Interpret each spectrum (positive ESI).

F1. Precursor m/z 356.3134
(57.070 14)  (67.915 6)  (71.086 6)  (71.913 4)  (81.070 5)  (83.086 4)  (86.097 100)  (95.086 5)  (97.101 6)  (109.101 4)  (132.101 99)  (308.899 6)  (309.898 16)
[M+H]+ of C21H41NO3; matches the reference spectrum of CCCCCCCCCCCCCCC(=O)NC(CC(C)C)C(=O)O. Chain, branch and double-bond positions are not determined. Elutes at 1460 s.
Fragment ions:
- 57.070: C4H9+
- 71.086: C5H11+
- 81.070: C6H9+
- 83.086: C6H11+
- 86.097: C5H12N+
- 95.086: C7H11+
- 97.101: C7H13+
- 109.101: C8H13+
- 132.101: C6H14NO2+

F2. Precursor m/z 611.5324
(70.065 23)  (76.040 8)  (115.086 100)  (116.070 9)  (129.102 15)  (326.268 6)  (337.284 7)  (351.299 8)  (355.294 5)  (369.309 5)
Ion C36H71N2O5+, likely [M+H]+ of C36H70N2O5; structure open. Estimated probability 0.95. Elutes at 1463 s.
Ranked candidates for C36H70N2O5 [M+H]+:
- CCCCCCCCCCCCCCCC(=O)OC(CCCCCCC)CCCCCCC(=O)NC(CCCN)C(=O)O, p=0.09
- CCCCCCCCCCCCCCCC(=O)OC(CCCCCCCCCCCC)CC(=O)NC(CCCN)C(=O)O (in silico), p=0.06
- other, p=0.85
Fragment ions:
- 70.065: C4H8N+
- 76.040: C2H6NO2+
- 115.086: C5H11N2O+
- 116.070: C5H10NO2+
- 129.102: C6H13N2O+
- 326.268: C19H36NO3+
- 337.284: C20H37N2O2+
- 351.299: C21H39N2O2+
- 355.294: C20H39N2O3+
- 369.309: C21H41N2O3+

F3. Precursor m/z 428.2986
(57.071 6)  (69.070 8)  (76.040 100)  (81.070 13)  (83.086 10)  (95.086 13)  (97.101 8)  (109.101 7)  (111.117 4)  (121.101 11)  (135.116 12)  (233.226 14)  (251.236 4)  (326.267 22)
Ion C23H42NO6+, likely [M+H]+ of C23H41NO6; structure open. Likely class: Carboxylic acids and derivatives. Estimated probability 0.97. Elutes at 1471 s.
Fragment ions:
- 57.071: C4H9+
- 69.070: C5H9+
- 76.040: C2H6NO2+
- 81.070: C6H9+
- 83.086: C6H11+
- 95.086: C7H11+
- 97.101: C7H13+
- 109.101: C8H13+
- 111.117: C8H15+
- 121.101: C9H13+
- 135.116: C10H15+
- 233.226: C17H29+ (C6H13NO6 lost)
- 251.236: C17H31O+ (C6H11NO5 lost)

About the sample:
Organism or sample type: Vibrio lentus
Mass spectrometer: Q Exactive Plus
Preparation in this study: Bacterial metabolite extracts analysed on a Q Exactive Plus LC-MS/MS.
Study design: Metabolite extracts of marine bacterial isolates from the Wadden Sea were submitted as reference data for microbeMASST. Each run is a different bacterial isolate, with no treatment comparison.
Setting: Wadden Sea isolate
Material: bacterial metabolite extract
Title: microbeMASST submission MPI Bremen
